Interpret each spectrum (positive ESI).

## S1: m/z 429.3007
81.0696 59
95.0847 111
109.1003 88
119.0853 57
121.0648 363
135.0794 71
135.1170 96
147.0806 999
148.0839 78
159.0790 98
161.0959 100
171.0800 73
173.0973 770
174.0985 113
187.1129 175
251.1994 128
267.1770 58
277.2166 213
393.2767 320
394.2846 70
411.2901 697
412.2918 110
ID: Likely formula C27H40O4 ([M+H]+, ion C27H41O4+). Likely class: Steroids and steroid derivatives. Confidence 0.95. Retention time: 5.6 min.
Fragment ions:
  411.2901 C27H39O3+ (H2O lost)
  393.2767 C27H37O2+ (2 H2O lost)
  277.2166 C18H29O2+
  251.1994 C16H27O2+
  171.0800 C12H11O+
  161.0959 C11H13O+
  147.0806 C10H11O+
  135.1170 C10H15+
  135.0794 C9H11O+
  121.0648 C8H9O+
  119.0853 C9H11+
  109.1003 C8H13+
  95.0847 C7H11+
  81.0696 C6H9+

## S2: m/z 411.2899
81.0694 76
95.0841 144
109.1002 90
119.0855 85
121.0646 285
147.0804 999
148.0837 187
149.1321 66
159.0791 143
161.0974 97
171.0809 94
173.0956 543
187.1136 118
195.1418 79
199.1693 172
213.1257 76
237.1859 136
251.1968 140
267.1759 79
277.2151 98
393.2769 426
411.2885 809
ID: Ion formula C27H39O3+; adduct and structure open. Likely class: Steroids and steroid derivatives. Confidence 1.00. Retention time: 5.6 min.
Fragment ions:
  411.2885 C27H39O3+ (precursor)
  393.2769 C27H37O2+ (H2O lost)
  277.2151 C18H29O2+
  237.1859 C15H25O2+
  213.1257 C15H17O+
  199.1693 C12H23O2+
  173.0956 C12H13O+
  171.0809 C12H11O+
  159.0791 C11H11O+
  149.1321 C11H17+
  147.0804 C10H11O+
  121.0646 C8H9O+
  119.0855 C9H11+
  109.1002 C8H13+
  81.0694 C6H9+

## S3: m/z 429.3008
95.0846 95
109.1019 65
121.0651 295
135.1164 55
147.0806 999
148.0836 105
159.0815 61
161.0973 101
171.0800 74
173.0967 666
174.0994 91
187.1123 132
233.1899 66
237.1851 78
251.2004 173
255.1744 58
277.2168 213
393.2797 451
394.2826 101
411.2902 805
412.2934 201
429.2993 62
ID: Likely formula C27H40O4 ([M+H]+, ion C27H41O4+). Likely class: Steroids and steroid derivatives. Confidence 0.95. Retention time: 5.6 min.
Fragment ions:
  429.2993 C27H41O4+ (precursor)
  411.2902 C27H39O3+ (H2O lost)
  393.2797 C27H37O2+ (2 H2O lost)
  277.2168 C18H29O2+
  255.1744 C18H23O+
  251.2004 C16H27O2+
  237.1851 C15H25O2+
  233.1899 C16H25O+
  187.1123 C13H15O+
  173.0967 C12H13O+
  171.0800 C12H11O+
  147.0806 C10H11O+
  135.1164 C10H15+
  121.0651 C8H9O+
  109.1019 C8H13+
  95.0846 C7H11+

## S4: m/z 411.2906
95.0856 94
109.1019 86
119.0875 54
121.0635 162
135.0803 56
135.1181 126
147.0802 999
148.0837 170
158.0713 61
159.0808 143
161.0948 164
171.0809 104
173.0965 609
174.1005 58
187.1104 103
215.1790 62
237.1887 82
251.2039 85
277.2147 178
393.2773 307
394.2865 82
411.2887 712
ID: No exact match. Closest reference: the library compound, CC(CCCO)C1CCC2C3C(O)CC4=CC(=O)C=CC4(C)C3CCC12C ([M+H-H2O]+ 355.2632), shifted by +56.0262 (+C3H4O). 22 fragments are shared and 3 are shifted. That gives C27H39O3+. Treat the relationship as a lead only. Possibly an in-source product of S1. Retention time: 5.6 min.
Fragment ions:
  411.2887 C27H39O3+ (precursor)
  187.1104 C13H15O+
  173.0965 C12H13O+
  171.0809 C12H11O+
  161.0948 C11H13O+
  159.0808 C11H11O+
  147.0802 C10H11O+
  135.0803 C9H11O+
  121.0635 C8H9O+
  109.1019 C8H13+
  95.0856 C7H11+

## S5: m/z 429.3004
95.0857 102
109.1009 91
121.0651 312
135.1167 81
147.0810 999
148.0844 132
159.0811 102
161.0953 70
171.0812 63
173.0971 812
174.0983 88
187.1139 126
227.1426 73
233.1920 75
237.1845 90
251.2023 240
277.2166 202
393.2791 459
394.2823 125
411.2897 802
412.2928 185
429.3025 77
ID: Likely formula C27H40O4 ([M+H]+, ion C27H41O4+). Likely class: Steroids and steroid derivatives. Confidence 0.95. Retention time: 5.7 min.
Fragment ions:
  429.3025 C27H41O4+ (precursor)
  411.2897 C27H39O3+ (H2O lost)
  393.2791 C27H37O2+ (2 H2O lost)
  277.2166 C18H29O2+
  237.1845 C15H25O2+
  227.1426 C16H19O+
  161.0953 C11H13O+
  159.0811 C11H11O+
  147.0810 C10H11O+
  135.1167 C10H15+
  121.0651 C8H9O+
  109.1009 C8H13+
  95.0857 C7H11+

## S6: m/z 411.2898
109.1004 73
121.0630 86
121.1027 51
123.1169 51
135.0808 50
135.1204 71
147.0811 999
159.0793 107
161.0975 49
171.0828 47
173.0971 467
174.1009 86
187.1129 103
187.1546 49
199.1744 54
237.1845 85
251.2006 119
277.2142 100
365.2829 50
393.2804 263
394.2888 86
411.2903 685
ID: Ion formula C27H39O3+; adduct and structure open. Likely class: Steroids and steroid derivatives. Confidence 1.00. Retention time: 5.7 min.
Fragment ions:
  411.2903 C27H39O3+ (precursor)
  393.2804 C27H37O2+ (H2O lost)
  365.2829 C26H37O+ (CH2O2 lost)
  277.2142 C18H29O2+
  251.2006 C16H27O2+
  237.1845 C15H25O2+
  159.0793 C11H11O+
  147.0811 C10H11O+
  135.0808 C9H11O+
  123.1169 C9H15+
  109.1004 C8H13+

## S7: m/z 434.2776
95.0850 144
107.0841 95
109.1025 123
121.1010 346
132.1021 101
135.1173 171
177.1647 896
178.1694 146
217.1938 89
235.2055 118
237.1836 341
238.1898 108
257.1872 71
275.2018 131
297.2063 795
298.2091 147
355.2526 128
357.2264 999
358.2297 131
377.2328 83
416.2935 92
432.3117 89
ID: Likely formula C21H36O8 ([M+NH4]+, ion C21H40NO8+). Likely class: Carboxylic acids and derivatives. Confidence 0.98. Retention time: 5.7 min.
Ranked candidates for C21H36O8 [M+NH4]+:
  [7-acetyloxy-4,4-bis(3-acetyloxypropyl)heptyl] acetate, CC(=O)OCCCC(CCCOC(C)=O)(CCCOC(C)=O)CCCOC(C)=O 0.07
  [(2S,3S,4R)-2,3,4-triacetyloxytridecyl] acetate, CCCCCCCCCC(OC(C)=O)C(OC(C)=O)C(COC(C)=O)OC(C)=O 0.05
  other 0.88
Fragment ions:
  357.2264 C19H33O6+ (C2H7NO2 lost)
  297.2063 C17H29O4+
  237.1836 C15H25O2+
  235.2055 C16H27O+
  217.1938 C16H25+
  135.1173 C10H15+
  121.1010 C9H13+
  95.0850 C7H11+

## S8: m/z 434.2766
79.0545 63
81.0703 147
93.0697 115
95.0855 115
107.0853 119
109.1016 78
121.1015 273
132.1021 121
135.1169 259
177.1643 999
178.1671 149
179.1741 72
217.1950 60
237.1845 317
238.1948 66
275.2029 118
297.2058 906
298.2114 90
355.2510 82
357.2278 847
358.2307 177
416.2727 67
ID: Likely formula C21H36O8 ([M+NH4]+, ion C21H40NO8+). Likely class: Carboxylic acids and derivatives. Confidence 0.98. Retention time: 5.7 min.
Ranked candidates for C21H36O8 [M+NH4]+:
  [7-acetyloxy-4,4-bis(3-acetyloxypropyl)heptyl] acetate, CC(=O)OCCCC(CCCOC(C)=O)(CCCOC(C)=O)CCCOC(C)=O 0.08
  [(2S,3S,4R)-2,3,4-triacetyloxytridecyl] acetate, CCCCCCCCCC(OC(C)=O)C(OC(C)=O)C(COC(C)=O)OC(C)=O 0.05
  other 0.87
Fragment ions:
  357.2278 C19H33O6+ (C2H7NO2 lost)
  297.2058 C17H29O4+
  237.1845 C15H25O2+
  217.1950 C16H25+
  177.1643 C13H21+
  135.1169 C10H15+
  121.1015 C9H13+
  109.1016 C8H13+
  107.0853 C8H11+
  95.0855 C7H11+
  93.0697 C7H9+
  81.0703 C6H9+
  79.0545 C6H7+

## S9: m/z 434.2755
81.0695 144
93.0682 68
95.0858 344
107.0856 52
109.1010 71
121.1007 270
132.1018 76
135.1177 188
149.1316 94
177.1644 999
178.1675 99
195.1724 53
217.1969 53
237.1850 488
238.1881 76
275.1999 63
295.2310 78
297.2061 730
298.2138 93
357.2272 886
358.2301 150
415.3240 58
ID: Likely formula C21H36O8 ([M+NH4]+, ion C21H40NO8+). Likely class: Carboxylic acids and derivatives. Confidence 0.99. Retention time: 5.7 min.
Ranked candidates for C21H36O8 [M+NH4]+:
  [7-acetyloxy-4,4-bis(3-acetyloxypropyl)heptyl] acetate, CC(=O)OCCCC(CCCOC(C)=O)(CCCOC(C)=O)CCCOC(C)=O 0.08
  [(2S,3S,4R)-2,3,4-triacetyloxytridecyl] acetate, CCCCCCCCCC(OC(C)=O)C(OC(C)=O)C(COC(C)=O)OC(C)=O 0.05
  other 0.87
Fragment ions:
  357.2272 C19H33O6+ (C2H7NO2 lost)
  297.2061 C17H29O4+
  275.1999 C18H27O2+
  237.1850 C15H25O2+
  177.1644 C13H21+
  149.1316 C11H17+
  121.1007 C9H13+
  109.1010 C8H13+
  107.0856 C8H11+
  95.0858 C7H11+
  81.0695 C6H9+

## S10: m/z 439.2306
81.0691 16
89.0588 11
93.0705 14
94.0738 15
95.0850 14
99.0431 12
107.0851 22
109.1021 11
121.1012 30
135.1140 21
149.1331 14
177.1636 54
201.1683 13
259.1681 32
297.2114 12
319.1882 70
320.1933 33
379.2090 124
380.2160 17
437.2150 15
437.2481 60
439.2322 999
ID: Likely formula C21H36O8 ([M+Na]+, ion C21H36NaO8+). Likely class: Carboxylic acids and derivatives. Confidence 0.94. Retention time: 5.7 min.
Fragment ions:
  439.2322 C21H36NaO8+ (precursor)
  379.2090 C19H32NaO6+ (C2H4O2 lost)
  177.1636 C13H21+
  149.1331 C11H17+
  121.1012 C9H13+
  107.0851 C8H11+
  99.0431 C5H7O2+
  95.0850 C7H11+
  93.0705 C7H9+
  89.0588 C4H9O2+
  81.0691 C6H9+

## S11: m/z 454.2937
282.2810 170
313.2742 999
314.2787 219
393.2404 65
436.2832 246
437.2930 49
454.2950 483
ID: lysophosphatidylethanolamine; LPE 16:0; C21H44NO7P; [M+H]+. Retention time: 5.8 min.
Fragment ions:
  454.2950 C21H45NO7P+ (precursor)
  436.2832 C21H43NO6P+ (H2O lost)
  393.2404 C19H38O6P+ (C2H7NO lost)
  313.2742 C19H37O3+

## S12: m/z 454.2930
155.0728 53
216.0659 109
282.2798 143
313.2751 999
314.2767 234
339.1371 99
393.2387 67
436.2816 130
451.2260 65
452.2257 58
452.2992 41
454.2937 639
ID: Level 3: LPE 16:0 | C21H44NO7P | [M+H]+. Retention time: 5.8 min.
Fragment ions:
  454.2937 C21H45NO7P+ (precursor)
  436.2816 C21H43NO6P+ (H2O lost)
  393.2387 C19H38O6P+ (C2H7NO lost)
  313.2751 C19H37O3+
  282.2798 C18H36NO+

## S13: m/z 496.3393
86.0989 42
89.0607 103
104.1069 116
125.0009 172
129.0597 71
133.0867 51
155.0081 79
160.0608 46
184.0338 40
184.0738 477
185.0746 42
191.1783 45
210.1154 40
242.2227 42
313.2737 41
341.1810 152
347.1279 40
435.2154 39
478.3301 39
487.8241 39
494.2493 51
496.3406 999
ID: Fragments are those of a lysophosphatidylcholine. Mass fits LPC 16:0, C24H50NO7P, as [M+H]+. Retention time: 5.8 min.
Fragment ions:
  496.3406 C24H51NO7P+ (precursor)
  478.3301 C24H49NO6P+ (H2O lost)
  313.2737 C19H37O3+
  191.1783 C14H23+
  184.0738 C5H15NO4P+
  160.0608 C6H10NO4+
  104.1069 C5H14NO+

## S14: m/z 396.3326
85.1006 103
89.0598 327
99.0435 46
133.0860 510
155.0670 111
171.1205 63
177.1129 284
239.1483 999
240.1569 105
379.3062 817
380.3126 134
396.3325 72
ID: Likely formula C20H42O6 ([M+NH4]+, ion C20H46NO6+). Likely class: Organooxygen compounds. Confidence 0.95. Retention time: 5.8 min.
Ranked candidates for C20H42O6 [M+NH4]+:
  2-[2-[2-[2-(2-decoxyethoxy)ethoxy]ethoxy]ethoxy]ethanol, CCCCCCCCCCOCCOCCOCCOCCOCCO 0.35
  CC(C)CCCCCCCOCCOCCOCCOCCOCCO 0.11
  CCCCCCC(C)CCOCCOCCOCCOCCOCCO 0.05
  CCCCC(C)CCCCOCCOCCOCCOCCOCCO 0.05
  CCCCCCCC(C)COCCOCCOCCOCCOCCO 0.05
  other 0.39
Fragment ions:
  396.3325 C20H46NO6+ (precursor)
  379.3062 C20H43O6+ (NH3 lost)
  239.1483 C10H23O6+
  99.0435 C5H7O2+
  89.0598 C4H9O2+
  85.1006 C6H13+

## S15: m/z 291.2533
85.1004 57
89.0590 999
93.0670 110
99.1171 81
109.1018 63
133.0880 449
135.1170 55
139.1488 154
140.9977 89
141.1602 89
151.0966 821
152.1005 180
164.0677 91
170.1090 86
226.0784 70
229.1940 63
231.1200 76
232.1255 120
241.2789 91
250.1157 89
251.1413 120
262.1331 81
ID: Likely formula C16H34O4 ([M+H]+, ion C16H35O4+). Likely class: Organooxygen compounds. Confidence 0.97. Retention time: 5.9 min.
Ranked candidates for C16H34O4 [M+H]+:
  2-[2-(2-decoxyethoxy)ethoxy]ethanol, CCCCCCCCCCOCCOCCOCCO 0.38
  2-[2-[2-(3-methylnonoxy)ethoxy]ethoxy]ethanol, CCCCCCC(C)CCOCCOCCOCCO 0.04
  other 0.58
Fragment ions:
  151.0966 C6H15O4+
  139.1488 C10H19+
  135.1170 C10H15+
  109.1018 C8H13+
  99.1171 C7H15+
  85.1004 C6H13+

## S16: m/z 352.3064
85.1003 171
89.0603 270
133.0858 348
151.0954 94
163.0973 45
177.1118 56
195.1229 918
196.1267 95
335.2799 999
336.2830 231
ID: Likely formula C18H38O5 ([M+NH4]+, ion C18H42NO5+). Likely class: Organooxygen compounds. Confidence 0.98. Retention time: 5.9 min.
Ranked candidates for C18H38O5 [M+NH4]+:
  2-[2-[2-(2-decoxyethoxy)ethoxy]ethoxy]ethanol, CCCCCCCCCCOCCOCCOCCOCCO 0.49
  2-[2-[2-[2-(2-methylnonoxy)ethoxy]ethoxy]ethoxy]ethanol, CCCCCCCC(C)COCCOCCOCCOCCO 0.06
  2-[2-[2-[2-(8-methylnonoxy)ethoxy]ethoxy]ethoxy]ethanol, CC(C)CCCCCCCOCCOCCOCCOCCO 0.06
  2-[2-[2-[2-(2-propylheptoxy)ethoxy]ethoxy]ethoxy]ethanol, CCCCCC(CCC)COCCOCCOCCOCCO 0.04
  other 0.35
Fragment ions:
  335.2799 C18H39O5+ (NH3 lost)
  195.1229 C8H19O5+
  151.0954 C6H15O4+
  85.1003 C6H13+

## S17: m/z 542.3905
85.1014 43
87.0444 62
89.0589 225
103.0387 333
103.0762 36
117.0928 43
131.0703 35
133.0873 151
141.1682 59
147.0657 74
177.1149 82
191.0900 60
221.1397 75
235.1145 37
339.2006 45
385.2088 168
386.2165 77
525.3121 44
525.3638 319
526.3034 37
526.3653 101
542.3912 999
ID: Ion formula C26H56NO10+; adduct and structure open. Confidence 1.00. Retention time: 5.9 min.
Fragment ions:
  542.3912 C26H56NO10+ (precursor)
  525.3638 C26H53O10+ (NH3 lost)
  339.2006 C15H31O8+
  221.1397 C13H19NO2+•
  191.0900 C8H15O5+
  177.1149 C11H15NO+•
  147.0657 C6H11O4+
  131.0703 C6H11O3+
  103.0387 C4H7O3+
  89.0589 C4H9O2+
  87.0444 C4H7O2+
  85.1014 C6H13+

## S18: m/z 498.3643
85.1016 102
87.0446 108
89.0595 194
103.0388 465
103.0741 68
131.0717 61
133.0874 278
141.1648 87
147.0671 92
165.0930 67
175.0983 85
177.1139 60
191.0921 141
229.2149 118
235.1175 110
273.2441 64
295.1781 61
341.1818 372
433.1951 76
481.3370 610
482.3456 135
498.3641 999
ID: Ion formula C24H52NO9+; adduct and structure open. Likely class: Carboxylic acids and derivatives. Confidence 1.00. Retention time: 5.9 min.
Fragment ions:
  498.3641 C24H52NO9+ (precursor)
  481.3370 C24H49O9+ (NH3 lost)
  341.1818 C14H29O9+
  273.2441 C19H31N+•
  235.1175 C10H19O6+
  229.2149 C14H29O2+
  191.0921 C8H15O5+
  175.0983 C11H13NO+•
  103.0741 C5H11O2+
  103.0388 C4H7O3+
  89.0595 C4H9O2+
  87.0446 C4H7O2+
  85.1016 C6H13+

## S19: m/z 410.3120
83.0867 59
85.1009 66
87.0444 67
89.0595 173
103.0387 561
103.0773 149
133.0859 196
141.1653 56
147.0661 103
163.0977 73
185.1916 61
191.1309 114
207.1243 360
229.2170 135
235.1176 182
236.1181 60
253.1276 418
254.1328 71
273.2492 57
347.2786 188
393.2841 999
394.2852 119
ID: Ion formula C20H44NO7+; adduct and structure open. Likely class: Carboxylic acids and derivatives. Confidence 0.99. Retention time: 5.9 min.
Fragment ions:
  393.2841 C20H41O7+ (NH3 lost)
  347.2786 C19H39O5+ (CH5NO2 lost)
  253.1276 C10H21O7+
  229.2170 C14H29O2+
  207.1243 C12H17NO2+•
  191.1309 C12H17NO+•
  103.0387 C4H7O3+
  89.0595 C4H9O2+
  87.0444 C4H7O2+
  85.1009 C6H13+

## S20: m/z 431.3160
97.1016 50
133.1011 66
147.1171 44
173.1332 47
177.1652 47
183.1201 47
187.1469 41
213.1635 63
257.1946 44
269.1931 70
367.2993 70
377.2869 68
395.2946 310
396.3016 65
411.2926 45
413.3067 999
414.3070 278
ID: Ion formula C27H43O4+; adduct and structure open. Likely class: Steroids and steroid derivatives. Confidence 0.98. Retention time: 6.0 min.
Fragment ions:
  413.3067 C27H41O3+ (H2O lost)
  395.2946 C27H39O2+ (2 H2O lost)
  367.2993 C26H39O+ (CH2O2 + H2O lost)
  213.1635 C16H21+
  187.1469 C14H19+
  173.1332 C13H17+
  147.1171 C11H15+
  97.1016 C7H13+

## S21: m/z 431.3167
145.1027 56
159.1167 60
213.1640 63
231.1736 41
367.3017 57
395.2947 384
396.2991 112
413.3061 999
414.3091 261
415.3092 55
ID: Ion formula C27H43O4+; adduct and structure open. Likely class: Steroids and steroid derivatives. Confidence 0.98. Retention time: 6.0 min.
Fragment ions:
  413.3061 C27H41O3+ (H2O lost)
  395.2947 C27H39O2+ (2 H2O lost)
  231.1736 C16H23O+
  213.1640 C16H21+
  159.1167 C12H15+

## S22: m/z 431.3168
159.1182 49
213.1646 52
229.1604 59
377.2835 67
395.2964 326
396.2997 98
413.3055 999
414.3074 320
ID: Ion formula C27H43O4+; adduct and structure open. Likely class: Steroids and steroid derivatives. Confidence 0.98. Retention time: 6.1 min.
Fragment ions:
  413.3055 C27H41O3+ (H2O lost)
  377.2835 C27H37O+ (3 H2O lost)
  213.1646 C16H21+

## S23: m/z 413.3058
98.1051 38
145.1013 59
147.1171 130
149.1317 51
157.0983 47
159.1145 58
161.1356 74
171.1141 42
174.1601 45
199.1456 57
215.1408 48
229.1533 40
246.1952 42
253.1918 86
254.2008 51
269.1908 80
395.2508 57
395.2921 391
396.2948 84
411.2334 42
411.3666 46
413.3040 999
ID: Ion formula C27H41O3+; adduct and structure open. Likely class: Steroids and steroid derivatives. May be an in-source fragment. Confidence 0.99. Retention time: 6.1 min.
Fragment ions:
  413.3040 C27H41O3+ (precursor)
  395.2921 C27H39O2+ (H2O lost)
  269.1908 C19H25O+
  254.2008 C19H26+•
  149.1317 C11H17+
  147.1171 C11H15+
  145.1013 C11H13+

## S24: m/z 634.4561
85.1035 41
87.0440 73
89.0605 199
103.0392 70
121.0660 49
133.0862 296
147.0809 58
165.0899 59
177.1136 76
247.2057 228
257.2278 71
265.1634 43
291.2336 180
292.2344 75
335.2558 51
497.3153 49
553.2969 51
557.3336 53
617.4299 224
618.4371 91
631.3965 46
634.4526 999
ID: Ion formula C33H64NO10+; adduct and structure open. Confidence 0.92. Retention time: 6.4 min.
Fragment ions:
  634.4526 C33H64NO10+ (precursor)
  335.2558 C21H35O3+
  265.1634 C12H25O6+
  247.2057 C17H27O+
  177.1136 C11H15NO+•
  165.0899 C10H13O2+
  147.0809 C10H11O+
  103.0392 C4H7O3+
  89.0605 C4H9O2+
  87.0440 C4H7O2+

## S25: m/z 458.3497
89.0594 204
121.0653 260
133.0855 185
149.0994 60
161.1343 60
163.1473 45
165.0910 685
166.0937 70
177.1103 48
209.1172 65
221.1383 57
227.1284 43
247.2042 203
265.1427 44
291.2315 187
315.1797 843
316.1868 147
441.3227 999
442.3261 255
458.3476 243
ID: Likely formula C25H44O6 ([M+NH4]+, ion C25H48NO6+). Likely class: Benzene and substituted derivatives. Confidence 0.94. Retention time: 6.4 min.
Ranked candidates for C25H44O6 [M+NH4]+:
  CCCCCCC(C)(C)c1ccc(OCCOCCOCCOCCOCCO)cc1 0.50
  CCCCCCCCCc1ccc(OCCOCCOCCOCCOCCO)cc1 0.06
  CCC(C)CCC(CC)c1ccc(OCCOCCOCCOCCOCCO)cc1 0.04
  CCCCCC(C)(CC)c1ccc(OCCOCCOCCOCCOCCO)cc1 0.04
  other 0.36
Fragment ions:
  458.3476 C25H48NO6+ (precursor)
  441.3227 C25H45O6+ (NH3 lost)
  315.1797 C16H27O6+
  247.2042 C17H27O+
  227.1284 C12H19O4+
  209.1172 C12H17O3+
  165.0910 C10H13O2+
  163.1473 C12H19+
  121.0653 C8H9O+

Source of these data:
Source: Homo sapiens
Acquired on: maXis
Study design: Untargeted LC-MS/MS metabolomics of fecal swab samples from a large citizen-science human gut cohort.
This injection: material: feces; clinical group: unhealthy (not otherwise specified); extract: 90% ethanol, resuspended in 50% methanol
Study: AmericanGut3K dataset
Repository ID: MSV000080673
